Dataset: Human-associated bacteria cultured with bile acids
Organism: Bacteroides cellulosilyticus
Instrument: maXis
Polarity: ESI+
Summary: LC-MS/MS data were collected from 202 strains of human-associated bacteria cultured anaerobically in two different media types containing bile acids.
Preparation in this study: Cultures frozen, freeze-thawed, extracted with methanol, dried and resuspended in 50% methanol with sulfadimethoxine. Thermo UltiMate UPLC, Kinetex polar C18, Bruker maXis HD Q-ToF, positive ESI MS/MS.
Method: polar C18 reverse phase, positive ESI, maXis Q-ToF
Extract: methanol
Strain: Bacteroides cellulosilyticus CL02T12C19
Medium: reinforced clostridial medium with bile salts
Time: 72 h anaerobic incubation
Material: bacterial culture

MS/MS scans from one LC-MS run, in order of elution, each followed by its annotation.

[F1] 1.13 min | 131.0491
77.0384:438[C6H5+ loss of C3H2O] 78.0415:30 84.0806:17 86.0955:13 95.0484:98 96.0487:17 102.0472:105[C8H6+•] 103.0542:999[C8H7+ loss of CO] 104.0572:95 105.0444:115 106.0632:11 117.0585:29
-> Ion formula C9H7O+; adduct and structure open. Confidence 1.00.

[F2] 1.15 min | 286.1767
84.0803:37 86.0961:186[C5H12N+] 110.0701:76 116.0707:999[C5H10NO2+] 117.0734:76 129.1030:42[C6H13N2O+] 136.0815:49 143.1178:262[C7H15N2O+] 152.0561:42 166.0807:44 171.1126:38 181.0962:57 183.1470:77 187.1075:354[C8H15N2O3+ loss of C5H9NO]
-> C13H24N3O4+; most likely C13H23N3O4 as [M+H]+. No structure assigned. Class: Carboxylic acids and derivatives. Confidence 0.97.

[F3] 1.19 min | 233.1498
75.0624:82 84.0453:164[C4H6NO+] 84.0808:181[C5H10N+] 86.0041:38 86.0966:999[C5H12N+] 110.0713:282 112.0207:36 120.0812:117[C8H10N+] 129.0999:90 132.1021:180[C6H14NO2+] 142.1227:65[C8H16NO+ loss of C2H5NO3] 175.1154:37 187.1434:98[C9H19N2O2+ loss of CH2O2] 211.1627:39
-> C10H21N2O4+; most likely C10H20N2O4 as [M+H]+. No structure assigned. Class: Carboxylic acids and derivatives. Confidence 0.92.
Structure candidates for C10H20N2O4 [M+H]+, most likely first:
Threonylleucine, CC(C)CC(NC(=O)C(N)C(C)O)C(=O)O, p=6%
Thr-Ile, CCC(C)C(NC(=O)C(N)C(C)O)C(=O)O, p=4%
something else, p=90%

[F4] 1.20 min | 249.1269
84.0448:231[C4H6NO+] 84.0811:617[C5H10N+] 86.0970:367[C5H12N+] 102.0547:277[C4H8NO2+] 104.0518:915 110.0237:203[C5H4NO2+] 110.0727:466 113.1071:255[C6H13N2+] 124.0389:144[C6H6NO2+] 133.0323:711[C5H9O2S+] 136.0762:201[C8H10NO+] 141.1015:401[C7H13N2O+] 142.1053:149 150.0577:999[C5H12NO2S+ loss of C5H9NO]
-> C10H21N2O3S+; most likely C10H20N2O3S as [M+H]+. No structure assigned. Class: Carboxylic acids and derivatives. Confidence 0.92.

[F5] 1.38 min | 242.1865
84.0805:721[C5H10N+] 85.0392:283[C3H5N2O+] 86.0961:582[C5H12N+] 96.0806:146[C6H10N+] 112.0757:425[C6H10NO+] 113.0354:177[C4H5N2O2+] 113.1061:613 114.0431:131 141.1025:999[C7H13N2O+] 152.1433:537[C10H18N+ loss of C2H6N2O2] 170.1041:136 197.1643:590[C11H21N2O+ loss of CH3NO] 225.1609:936[C12H21N2O2+ loss of NH3] 242.1851:178[precursor]
-> C12H24N3O2+; most likely C12H23N3O2 as [M+H]+. No structure assigned. Class: Carboxylic acids and derivatives. Confidence 0.86.
Structure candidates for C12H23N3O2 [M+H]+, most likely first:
3-(4-aminobutyl)-6-(2-methylpropyl)piperazine-2,5-dione, CC(C)CC1NC(=O)C(CCCCN)NC1=O, p=27%
3-(4-aminobutyl)-6-[(2S)-butan-2-yl]piperazine-2,5-dione, CCC(C)C1NC(=O)C(CCCCN)NC1=O (in silico), p=8%
something else, p=65%

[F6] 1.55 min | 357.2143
84.0442:188[C4H6NO+] 84.0807:325[C5H10N+] 86.0964:458[C5H12N+] 110.0724:75 129.1023:406[C6H13N2O+] 130.0501:265[C5H8NO3+] 147.0765:739[C5H11N2O3+] 183.1489:194[C10H19N2O+] 185.1666:120 187.1095:85 227.1027:95[C10H15N2O4+] 240.1301:73 244.1300:999[C10H18N3O4+] 245.1313:75
-> C16H29N4O5+; most likely C16H28N4O5 as [M+H]+. No structure assigned. Confidence 0.98.
Structure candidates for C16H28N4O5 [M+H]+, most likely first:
Leu-Pro-Gln, CC(C)CC(N)C(=O)N1CCCC1C(=O)NC(CCC(N)=O)C(=O)O, p=19%
Ile-Pro-Gln, CCC(C)C(N)C(=O)N1CCCC1C(=O)NC(CCC(N)=O)C(=O)O, p=15%
something else, p=66%

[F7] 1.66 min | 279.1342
91.0542:219[C7H7+ benzyl/tropylium] 92.0573:24 107.0500:13 112.0216:12 114.0554:25[C5H8NO2+ from *N1CCCC1C(=O)O] 116.0708:383[C5H10NO2+ from *N1CCCC1C(=O)O] 117.0739:18 119.0489:196[C8H7O+] 120.0533:17 120.0806:25 136.0759:999[C8H10NO+ tyrosine immonium] 137.0792:87 147.0446:19[C9H7O2+] 158.0277:17
-> [M+H]+, C14H18N2O4, NC(Cc1ccc(O)cc1)C(=O)N1CCCC1C(=O)O, tyrosyl-proline [level 2]. (Organic acids and derivatives > Carboxylic acids and derivatives)

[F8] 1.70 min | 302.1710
84.0462:54 84.0805:107[C5H10N+] 86.0603:411[C4H8NO+] 86.0964:868[C5H12N+] 110.0702:67 129.1037:87 132.0653:999[C5H10NO3+] 133.0312:46 133.0693:83 143.1176:708[C7H15N2O+] 144.0832:63 144.1212:56 187.1065:101 215.0857:123
-> C13H24N3O5+; most likely C13H23N3O5 as [M+H]+. No structure assigned. Class: Carboxylic acids and derivatives. Confidence 0.94.
Structure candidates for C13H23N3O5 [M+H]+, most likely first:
CC(C)CC(NC(=O)CN)C(=O)N1CC(O)CC1C(=O)O, p=27%
CCC(C)C(NC(=O)CN)C(=O)N1CC(O)CC1C(=O)O (in silico), p=6%
something else, p=67%

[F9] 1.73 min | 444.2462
83.0605:98[C4H7N2+] 86.0962:69[C5H12N+] 101.0733:84 140.0695:356[C5H8N4O+•] 143.1170:74 157.0971:125[C7H13N2O2+] 169.1331:78[C9H17N2O+] 184.1093:291 185.0918:205[C8H13N2O3+] 215.1393:999[C10H19N2O3+] 216.1445:87 280.1198:158[C14H18NO5+] 281.1232:88[C12H17N4O4+] 359.1562:91[C14H23N4O7+ loss of C5H11N]
-> C19H34N5O7+; most likely C19H33N5O7 as [M+H]+. No structure assigned. Confidence 0.96.
Structure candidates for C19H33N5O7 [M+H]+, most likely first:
CC(C)C(NC(=O)C1CCCN1C(=O)C(NC(=O)C(N)CCC(N)=O)C(C)O)C(=O)O (in silico), p=13%
something else, p=87%

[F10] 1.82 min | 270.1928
86.0955:34 98.0599:320[C5H8NO+] 112.0866:30 116.0722:30 120.0821:28 138.1279:65[C9H16N+] 141.1018:80[C7H13N2O+] 166.1221:92[C10H16NO+] 183.1491:599[C10H19N2O+ loss of C2H5N3O] 184.1533:68 211.1441:999[C11H19N2O2+ loss of CH5N3] 212.1460:117 253.1648:51[C12H21N4O2+ loss of NH3] 270.1929:227[precursor]
-> C12H24N5O2+; most likely C12H23N5O2 as [M+H]+. No structure assigned. Class: Carboxylic acids and derivatives. Confidence 0.97.
Structure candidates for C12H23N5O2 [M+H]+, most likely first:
cyclo(L-Leu-Arg), CC(C)CC1NC(=O)C(CCCNC(=N)N)NC1=O, p=44%
CCC(C)C1NC(=O)C(CCCNC(=N)N)NC1=O (in silico), p=7%
something else, p=49%

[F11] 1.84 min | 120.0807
77.0083:24 77.0383:363[C6H5+ loss of C2H5N] 78.0416:36 91.0545:323[C7H7+ loss of CH3N] 95.0498:107 102.0480:225 103.0544:999[C8H7+ loss of NH3] 103.0880:47 104.0588:69 105.0452:114 118.0656:167 118.0847:37 120.0793:141
-> Ion formula C8H10N+; adduct and structure open. Possibly formed in the source. Confidence 1.00.

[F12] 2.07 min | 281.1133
87.0541:50 107.0509:53 120.0809:999[C8H10N+] 121.0832:83 129.1010:53 130.0629:78 131.0481:54 136.0748:63 149.0594:51[C9H9O2+] 166.0854:271[C9H12NO2+] 175.0891:79 177.1017:105 200.0688:95 223.1123:52
-> C13H16N2O5, [M+H]+: Asp-Phe or an isomer (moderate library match). NC(CC(=O)O)C(=O)NC(Cc1ccccc1)C(=O)O. Compound class: Organic acids and derivatives / Carboxylic acids and derivatives.
